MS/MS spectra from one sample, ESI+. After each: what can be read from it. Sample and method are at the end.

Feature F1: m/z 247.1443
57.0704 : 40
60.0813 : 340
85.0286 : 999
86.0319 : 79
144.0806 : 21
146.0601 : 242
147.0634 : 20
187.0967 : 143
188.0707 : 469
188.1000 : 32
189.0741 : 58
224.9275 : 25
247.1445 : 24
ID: The ion is C14H19N2O2+. Retention 79 s.
Assigned peaks: 60.0813 C3H10N+; 85.0286 C4H5O2+; 146.0601 C9H8NO+; 188.0707 C11H10NO2+ loss of C3H9N; 247.1445 C14H19N2O2+ (precursor)

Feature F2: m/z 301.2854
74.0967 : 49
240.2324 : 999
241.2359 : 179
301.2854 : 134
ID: The ion is C17H37N2O2+. Retention 244 s.
Structure candidates for C17H36N2O2 [M+H]+, most likely first: lauramidopropyl dimethylamine oxide, CCCCCCCCCCCC(=O)NCCC[N+](C)(C)[O-] (0.24); not listed (0.76)
Assigned peaks: 74.0967 C4H12N+; 240.2324 C15H30NO+ loss of C2H7NO; 301.2854 C17H37N2O2+ (precursor)

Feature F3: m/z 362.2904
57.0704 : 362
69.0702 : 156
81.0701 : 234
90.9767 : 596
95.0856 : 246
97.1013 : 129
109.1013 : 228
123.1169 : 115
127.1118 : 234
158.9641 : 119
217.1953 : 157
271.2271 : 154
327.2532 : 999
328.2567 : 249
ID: C19H40NO5+; most likely C19H36O5 as [M+NH4]+. No structure assigned. Retention 299 s.
Assigned peaks: 57.0704 C4H9+; 69.0702 C5H9+; 81.0701 C6H9+; 95.0856 C7H11+; 97.1013 C7H13+; 109.1013 C8H13+; 123.1169 C9H15+; 127.1118 C8H15O+; 217.1953 C16H25+; 271.2271 C16H31O3+ loss of C3H9NO2; 327.2532 C19H35O4+ loss of H2O + NH3

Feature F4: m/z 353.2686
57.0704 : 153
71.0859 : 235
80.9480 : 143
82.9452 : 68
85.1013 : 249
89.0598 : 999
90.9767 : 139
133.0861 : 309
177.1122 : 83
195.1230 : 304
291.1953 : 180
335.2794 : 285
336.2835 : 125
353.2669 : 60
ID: C21H37O4+; most likely C21H36O4 as [M+H]+. No structure assigned. Retention 311 s.
Assigned peaks: 57.0704 C4H9+; 71.0859 C5H11+; 85.1013 C6H13+; 291.1953 C18H27O3+ loss of C3H10O; 353.2669 C21H37O4+ (precursor)

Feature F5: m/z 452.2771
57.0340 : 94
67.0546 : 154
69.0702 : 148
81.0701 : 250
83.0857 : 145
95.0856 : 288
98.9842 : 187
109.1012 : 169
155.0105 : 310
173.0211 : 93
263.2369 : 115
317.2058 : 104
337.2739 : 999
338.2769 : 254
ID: The ion is C21H43NO7P+. Class: Glycerophospholipids. Retention 315 s.
Assigned peaks: 57.0340 C3H5O+; 67.0546 C5H7+; 69.0702 C5H9+; 81.0701 C6H9+; 83.0857 C6H11+; 95.0856 C7H11+; 98.9842 H4O4P+; 109.1012 C8H13+; 155.0105 C3H8O5P+; 173.0211 C3H10O6P+; 263.2369 C18H31O+

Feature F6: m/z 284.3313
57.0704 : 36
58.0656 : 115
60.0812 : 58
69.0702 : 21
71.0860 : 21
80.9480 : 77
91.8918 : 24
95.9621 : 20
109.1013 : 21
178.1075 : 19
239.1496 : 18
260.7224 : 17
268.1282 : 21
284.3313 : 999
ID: The ion is C19H42N+. Class: Organonitrogen compounds. Retention 322 s.
Assigned peaks: 57.0704 C4H9+; 58.0656 C3H8N+; 60.0812 C3H10N+; 69.0702 C5H9+; 71.0860 C5H11+; 284.3313 C19H42N+ (precursor)

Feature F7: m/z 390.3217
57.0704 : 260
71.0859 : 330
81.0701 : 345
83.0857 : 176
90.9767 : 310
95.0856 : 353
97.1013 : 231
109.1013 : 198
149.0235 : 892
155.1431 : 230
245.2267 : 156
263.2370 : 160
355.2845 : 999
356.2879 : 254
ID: C21H44NO5+; most likely C21H40O5 as [M+NH4]+. No structure assigned. Retention 334 s.
Assigned peaks: 57.0704 C4H9+; 71.0859 C5H11+; 81.0701 C6H9+; 83.0857 C6H11+; 95.0856 C7H11+; 97.1013 C7H13+; 109.1013 C8H13+; 155.1431 C10H19O+; 245.2267 C18H29+; 263.2370 C18H31O+; 355.2845 C21H39O4+ loss of H2O + NH3

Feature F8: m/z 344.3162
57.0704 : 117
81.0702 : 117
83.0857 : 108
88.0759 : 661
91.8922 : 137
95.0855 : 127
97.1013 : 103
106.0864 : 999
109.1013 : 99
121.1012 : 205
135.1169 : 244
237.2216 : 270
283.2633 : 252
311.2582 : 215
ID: The ion is C20H42NO3+. Retention 350 s.
Assigned peaks: 57.0704 C4H9+; 81.0702 C6H9+; 83.0857 C6H11+; 95.0855 C7H11+; 97.1013 C7H13+; 109.1013 C8H13+; 121.1012 C9H13+; 135.1169 C10H15+; 283.2633 C18H35O2+ loss of C2H7NO

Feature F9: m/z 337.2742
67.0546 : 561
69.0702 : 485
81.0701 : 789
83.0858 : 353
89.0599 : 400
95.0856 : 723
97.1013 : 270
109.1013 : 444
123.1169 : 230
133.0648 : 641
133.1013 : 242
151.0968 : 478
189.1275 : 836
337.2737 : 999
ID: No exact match. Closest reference: FA 18:1;O methyl ester ([M+H-H2O]+ 295.2632), shifted by +42.0106 (+C2H2O). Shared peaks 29, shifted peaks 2. Ion formula C21H37O3+. Treat the relationship as a lead only. Retention 359 s.
Assigned peaks: 67.0546 C5H7+; 69.0702 C5H9+; 81.0701 C6H9+; 83.0858 C6H11+; 95.0856 C7H11+; 97.1013 C7H13+; 109.1013 C8H13+; 123.1169 C9H15+; 133.0648 C9H9O+; 133.1013 C10H13+; 337.2737 C21H37O3+ (precursor)

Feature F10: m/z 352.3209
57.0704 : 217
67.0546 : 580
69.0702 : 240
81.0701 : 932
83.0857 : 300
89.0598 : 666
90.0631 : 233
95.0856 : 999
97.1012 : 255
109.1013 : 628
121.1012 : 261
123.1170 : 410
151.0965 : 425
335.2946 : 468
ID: The ion is C22H42NO2+. Class: Fatty Acyls. Retention 370 s.
Assigned peaks: 57.0704 C4H9+; 67.0546 C5H7+; 69.0702 C5H9+; 81.0701 C6H9+; 83.0857 C6H11+; 95.0856 C7H11+; 97.1012 C7H13+; 109.1013 C8H13+; 121.1012 C9H13+; 123.1170 C9H15+; 335.2946 C22H39O2+ loss of NH3

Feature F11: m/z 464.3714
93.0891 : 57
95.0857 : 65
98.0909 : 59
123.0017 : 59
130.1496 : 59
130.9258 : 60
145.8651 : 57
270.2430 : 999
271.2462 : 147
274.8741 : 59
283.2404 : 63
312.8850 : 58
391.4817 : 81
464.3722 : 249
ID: C26H51NNaO4+; most likely C26H51NO4 as [M+Na]+. No structure assigned. Another ion of the same compound would help confirm this. Retention 429 s.
Assigned peaks: 95.0857 C7H11+; 270.2430 C16H32NO2+; 464.3722 C26H51NNaO4+ (precursor)

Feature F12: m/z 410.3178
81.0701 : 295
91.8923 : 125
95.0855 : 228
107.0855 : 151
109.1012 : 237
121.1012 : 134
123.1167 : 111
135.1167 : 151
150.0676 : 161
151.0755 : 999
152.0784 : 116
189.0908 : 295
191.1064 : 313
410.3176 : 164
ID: Precursor ion composition C28H42O2+; no structure assigned. Retention 444 s.
Assigned peaks: 81.0701 C6H9+; 95.0855 C7H11+; 107.0855 C8H11+; 109.1012 C8H13+; 121.1012 C9H13+; 123.1167 C9H15+; 135.1167 C10H15+; 150.0676 C9H10O2+•; 151.0755 C9H11O2+; 189.0908 C12H13O2+; 191.1064 C12H15O2+; 410.3176 C28H42O2+ (precursor)

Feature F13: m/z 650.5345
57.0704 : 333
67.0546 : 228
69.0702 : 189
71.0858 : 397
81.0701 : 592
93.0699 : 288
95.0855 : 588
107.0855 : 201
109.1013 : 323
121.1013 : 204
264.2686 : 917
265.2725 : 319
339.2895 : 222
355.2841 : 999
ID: The ion is C39H72NO6+. Class: Glycerolipids. Retention 444 s.
Assigned peaks: 57.0704 C4H9+; 67.0546 C5H7+; 69.0702 C5H9+; 71.0858 C5H11+; 81.0701 C6H9+; 93.0699 C7H9+; 95.0855 C7H11+; 107.0855 C8H11+; 109.1013 C8H13+; 121.1013 C9H13+; 264.2686 C18H34N+; 339.2895 C21H39O3+; 355.2841 C21H39O4+

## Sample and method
Species: Homo sapiens
Mass spectrometer: Q Exactive
This injection: material: human milk
